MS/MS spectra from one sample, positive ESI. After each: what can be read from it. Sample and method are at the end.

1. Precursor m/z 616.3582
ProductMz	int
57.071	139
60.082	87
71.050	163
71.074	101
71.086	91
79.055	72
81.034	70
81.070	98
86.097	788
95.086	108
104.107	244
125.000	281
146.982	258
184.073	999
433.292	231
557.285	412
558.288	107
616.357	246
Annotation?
Composition C29H56NNaO9P+; not identified further. Likely class: Glycerophospholipids. RT = 2.9 min.
Assigned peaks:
  57.071 C4H9+
  60.082 C3H10N+
  71.050 C4H7O+
  71.086 C5H11+
  79.055 C6H7+
  81.034 C5H5O+
  81.070 C6H9+
  86.097 C5H12N+
  95.086 C7H11+
  104.107 C5H14NO+
  146.982 C2H5NaO4P+
  433.292 C24H42NaO5+
  557.285 C26H47NaO9P+ loss of C3H9N
  616.357 C29H56NNaO9P+ precursor

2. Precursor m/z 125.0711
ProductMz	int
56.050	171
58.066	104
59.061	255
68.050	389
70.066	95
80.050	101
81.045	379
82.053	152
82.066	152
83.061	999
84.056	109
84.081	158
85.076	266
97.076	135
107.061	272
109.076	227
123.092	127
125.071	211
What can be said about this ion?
Composition C6H9N2O+; not identified further. RT = 5.1 min.
Assigned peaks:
  56.050 C3H6N+ loss of C3H3NO
  58.066 C3H8N+ loss of C3HNO
  59.061 C2H7N2+ loss of C4H2O
  68.050 C4H6N+ loss of C2H3NO
  70.066 C4H8N+ loss of C2HNO
  80.050 C5H6N+ loss of CH3NO
  81.045 C4H5N2+ loss of C2H4O
  82.066 C5H8N+ loss of HNCO
  83.061 C4H7N2+ loss of C2H2O
  97.076 C5H9N2+ loss of CO
  107.061 C6H7N2+ loss of H2O
  125.071 C6H9N2O+ precursor

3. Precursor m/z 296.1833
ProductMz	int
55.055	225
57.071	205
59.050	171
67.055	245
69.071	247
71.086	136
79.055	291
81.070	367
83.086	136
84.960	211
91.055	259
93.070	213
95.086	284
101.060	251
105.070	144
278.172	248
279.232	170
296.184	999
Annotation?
Composition C14H27NNaO4+; not identified further. Another ion of the same compound would help confirm this. RT = 2.5 min.
Assigned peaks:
  55.055 C4H7+
  57.071 C4H9+
  59.050 C3H7O+
  67.055 C5H7+
  69.071 C5H9+
  71.086 C5H11+
  79.055 C6H7+
  81.070 C6H9+
  83.086 C6H11+
  91.055 C7H7+
  93.070 C7H9+
  95.086 C7H11+
  101.060 C5H9O2+
  105.070 C8H9+
  296.184 C14H27NNaO4+ precursor

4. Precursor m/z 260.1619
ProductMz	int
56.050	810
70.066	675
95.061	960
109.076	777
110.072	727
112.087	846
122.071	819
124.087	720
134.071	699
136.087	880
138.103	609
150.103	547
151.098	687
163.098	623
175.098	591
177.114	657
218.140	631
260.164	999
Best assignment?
Composition C12H18N7+; not identified further. Another ion of the same compound would help confirm this. RT = 5.3 min.
Assigned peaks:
  56.050 C3H6N+
  70.066 C4H8N+
  95.061 C5H7N2+
  109.076 C6H9N2+
  110.072 C5H8N3+
  112.087 C5H10N3+
  122.071 C6H8N3+
  124.087 C6H10N3+
  134.071 C7H8N3+
  136.087 C7H10N3+
  138.103 C7H12N3+
  150.103 C8H12N3+
  151.098 C7H11N4+
  163.098 C8H11N4+ loss of C4H7N3
  175.098 C9H11N4+ loss of C3H7N3
  218.140 C11H16N5+ loss of CH2N2
  260.164 C12H18N7+ precursor

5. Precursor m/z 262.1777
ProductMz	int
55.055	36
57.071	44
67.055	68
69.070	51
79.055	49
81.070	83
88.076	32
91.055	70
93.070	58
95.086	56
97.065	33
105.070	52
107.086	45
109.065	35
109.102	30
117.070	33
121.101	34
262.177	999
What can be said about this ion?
Composition C14H25NNaO2+; not identified further. Another ion of the same compound would help confirm this. RT = 2.6 min.
Assigned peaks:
  55.055 C4H7+
  57.071 C4H9+
  67.055 C5H7+
  69.070 C5H9+
  79.055 C6H7+
  81.070 C6H9+
  88.076 C4H10NO+
  91.055 C7H7+
  93.070 C7H9+
  95.086 C7H11+
  97.065 C6H9O+
  105.070 C8H9+
  107.086 C8H11+
  109.065 C7H9O+
  109.102 C8H13+
  117.070 C9H9+
  121.101 C9H13+
  262.177 C14H25NNaO2+ precursor

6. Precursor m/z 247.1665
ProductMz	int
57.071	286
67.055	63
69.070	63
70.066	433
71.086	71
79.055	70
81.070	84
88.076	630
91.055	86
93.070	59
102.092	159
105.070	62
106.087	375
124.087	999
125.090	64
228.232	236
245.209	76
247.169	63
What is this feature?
Composition C12H19N6+; not identified further. RT = 2.5 min.
Assigned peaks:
  57.071 C4H9+
  67.055 C5H7+
  69.070 C5H9+
  70.066 C4H8N+
  71.086 C5H11+
  79.055 C6H7+
  81.070 C6H9+
  91.055 C7H7+
  93.070 C7H9+
  105.070 C8H9+
  124.087 C6H10N3+
  247.169 C12H19N6+ precursor

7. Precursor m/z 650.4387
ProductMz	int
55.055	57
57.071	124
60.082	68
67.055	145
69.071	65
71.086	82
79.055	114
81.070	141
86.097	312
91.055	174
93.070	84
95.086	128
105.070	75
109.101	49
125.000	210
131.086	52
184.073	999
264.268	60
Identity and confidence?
Composition C33H65NO9P+; not identified further. Likely class: Glycerophospholipids. RT = 3.5 min.
Assigned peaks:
  55.055 C4H7+
  57.071 C4H9+
  60.082 C3H10N+
  67.055 C5H7+
  69.071 C5H9+
  71.086 C5H11+
  79.055 C6H7+
  81.070 C6H9+
  86.097 C5H12N+
  91.055 C7H7+
  93.070 C7H9+
  95.086 C7H11+
  105.070 C8H9+
  109.101 C8H13+
  125.000 C2H6O4P+
  131.086 C10H11+
  184.073 C5H15NO4P+

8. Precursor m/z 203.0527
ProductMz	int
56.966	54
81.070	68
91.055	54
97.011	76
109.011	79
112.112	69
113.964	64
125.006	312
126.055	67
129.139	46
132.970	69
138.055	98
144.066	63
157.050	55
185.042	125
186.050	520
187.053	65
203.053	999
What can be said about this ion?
[M+H]+ of C12H10OS: Diphenylsulfoxide, [O-][S+](c1ccccc1)c1ccccc1. RT = 2.5 min.
Possible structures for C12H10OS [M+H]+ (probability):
  Diphenylsulfoxide, [O-][S+](c1ccccc1)c1ccccc1 0.94
  something else 0.06
Assigned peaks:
  91.055 C7H7+
  97.011 C5H5S+
  109.011 C6H5S+ loss of C6H6O
  125.006 C6H5OS+ from *[S+]([O-])c1ccccc1
  185.042 C12H9S+ loss of H2O
  186.050 C12H10S+•
  203.053 C12H11OS+ precursor

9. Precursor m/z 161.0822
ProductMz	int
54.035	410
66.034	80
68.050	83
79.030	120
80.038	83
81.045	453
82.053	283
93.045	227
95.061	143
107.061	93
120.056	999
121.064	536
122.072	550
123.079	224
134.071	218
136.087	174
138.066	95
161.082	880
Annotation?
Composition C8H9N4+; not identified further. RT = 5.1 min.
Assigned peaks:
  54.035 C3H4N+
  66.034 C4H4N+ loss of C4H5N3
  68.050 C4H6N+ loss of C4H3N3
  79.030 C4H3N2+ loss of C4H6N2
  81.045 C4H5N2+ loss of C4H4N2
  93.045 C5H5N2+ loss of C3H4N2
  95.061 C5H7N2+ loss of C3H2N2
  107.061 C6H7N2+ loss of C2H2N2
  120.056 C6H6N3+ loss of C2H3N
  121.064 C6H7N3+•
  122.072 C6H8N3+ loss of C2HN
  134.071 C7H8N3+ loss of HCN
  161.082 C8H9N4+ precursor

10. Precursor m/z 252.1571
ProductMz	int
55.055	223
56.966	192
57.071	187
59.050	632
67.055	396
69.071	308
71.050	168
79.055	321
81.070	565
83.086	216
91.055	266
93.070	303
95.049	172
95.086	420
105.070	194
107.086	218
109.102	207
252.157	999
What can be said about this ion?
Composition C12H23NNaO3+; not identified further. Another ion of the same compound would help confirm this. RT = 2.5 min.
Assigned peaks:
  55.055 C4H7+
  57.071 C4H9+
  59.050 C3H7O+
  67.055 C5H7+
  69.071 C5H9+
  71.050 C4H7O+
  79.055 C6H7+
  81.070 C6H9+
  83.086 C6H11+
  91.055 C7H7+
  93.070 C7H9+
  95.049 C6H7O+
  95.086 C7H11+
  105.070 C8H9+
  107.086 C8H11+
  109.102 C8H13+
  252.157 C12H23NNaO3+ precursor

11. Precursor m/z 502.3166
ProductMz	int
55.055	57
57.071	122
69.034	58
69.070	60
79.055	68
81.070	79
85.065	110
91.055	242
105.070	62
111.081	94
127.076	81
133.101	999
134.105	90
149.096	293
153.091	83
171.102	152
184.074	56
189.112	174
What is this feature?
[M+NH4]+ of C29H40O6; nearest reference c1(C2OC(CCC)C3OC(c4ccc(CCC)cc4)OC(C(O)CO)C3O2)ccc(CCC)cc1, or a close isomer. Compound class: Benzene and substituted derivatives. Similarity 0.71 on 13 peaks. RT = 3.1 min.
Assigned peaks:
  79.055 C6H7+
  85.065 C5H9O+
  91.055 C7H7+
  105.070 C8H9+
  133.101 C10H13+
  149.096 C10H13O+
  153.091 C9H13O2+
  171.102 C9H15O3+
  189.112 C9H17O4+

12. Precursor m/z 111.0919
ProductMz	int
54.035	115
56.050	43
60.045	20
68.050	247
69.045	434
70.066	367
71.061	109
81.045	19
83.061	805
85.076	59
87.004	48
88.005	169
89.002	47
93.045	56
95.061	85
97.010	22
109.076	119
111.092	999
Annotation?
Composition C6H11N2+; not identified further. RT = 4.5 min.
Assigned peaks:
  54.035 C3H4N+ loss of C3H7N
  56.050 C3H6N+ loss of C3H5N
  68.050 C4H6N+ loss of C2H5N
  69.045 C3H5N2+ loss of C3H6
  70.066 C4H8N+ loss of C2H3N
  71.061 C3H7N2+ loss of C3H4
  83.061 C4H7N2+ loss of C2H4
  85.076 C4H9N2+ loss of C2H2
  95.061 C5H7N2+ loss of CH4
  111.092 C6H11N2+ precursor

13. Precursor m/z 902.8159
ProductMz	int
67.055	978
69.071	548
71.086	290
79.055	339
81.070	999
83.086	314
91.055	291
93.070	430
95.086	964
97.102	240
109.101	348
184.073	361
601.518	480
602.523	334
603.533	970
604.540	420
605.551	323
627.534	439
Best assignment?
Formula only (level 4): ion C57H108NO6+; adduct uncertain. RT = 4.4 min.
Assigned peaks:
  67.055 C5H7+
  69.071 C5H9+
  71.086 C5H11+
  79.055 C6H7+
  81.070 C6H9+
  83.086 C6H11+
  91.055 C7H7+
  93.070 C7H9+
  95.086 C7H11+
  97.102 C7H13+
  109.101 C8H13+
  184.073 C9H12O4+•
  605.551 C39H73O4+

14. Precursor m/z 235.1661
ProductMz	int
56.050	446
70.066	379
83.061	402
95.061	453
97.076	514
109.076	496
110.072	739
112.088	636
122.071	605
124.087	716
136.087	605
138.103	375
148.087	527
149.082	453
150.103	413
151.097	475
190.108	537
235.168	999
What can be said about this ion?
Composition C11H19N6+; not identified further. Another ion of the same compound would help confirm this. RT = 5.1 min.
Assigned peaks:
  56.050 C3H6N+
  70.066 C4H8N+
  83.061 C4H7N2+
  95.061 C5H7N2+
  97.076 C5H9N2+
  109.076 C6H9N2+
  110.072 C5H8N3+
  112.088 C5H10N3+
  122.071 C6H8N3+
  124.087 C6H10N3+
  136.087 C7H10N3+ loss of C4H9N3
  138.103 C7H12N3+ loss of C4H7N3
  148.087 C8H10N3+ loss of C3H9N3
  149.082 C7H9N4+ loss of C4H10N2
  150.103 C8H12N3+ loss of C3H7N3
  190.108 C9H12N5+ loss of C2H7N
  235.168 C11H19N6+ precursor

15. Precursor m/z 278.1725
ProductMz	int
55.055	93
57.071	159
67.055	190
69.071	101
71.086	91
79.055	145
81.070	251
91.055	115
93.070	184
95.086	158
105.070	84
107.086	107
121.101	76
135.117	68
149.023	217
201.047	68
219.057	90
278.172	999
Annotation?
Composition C14H25NNaO3+; not identified further. Another ion of the same compound would help confirm this. RT = 2.8 min.
Assigned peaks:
  55.055 C4H7+
  57.071 C4H9+
  67.055 C5H7+
  69.071 C5H9+
  71.086 C5H11+
  79.055 C6H7+
  81.070 C6H9+
  91.055 C7H7+
  93.070 C7H9+
  95.086 C7H11+
  105.070 C8H9+
  107.086 C8H11+
  121.101 C9H13+
  135.117 C10H15+
  278.172 C14H25NNaO3+ precursor

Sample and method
Organism: Mus musculus
MS platform: Q Exactive
Sample metadata: latitude and longitude as deposited: 35.19 N, 97.44 W; material: heart slices; extract: methanol-water (1:1); method: C8 column, positive mode, Q Exactive
Title: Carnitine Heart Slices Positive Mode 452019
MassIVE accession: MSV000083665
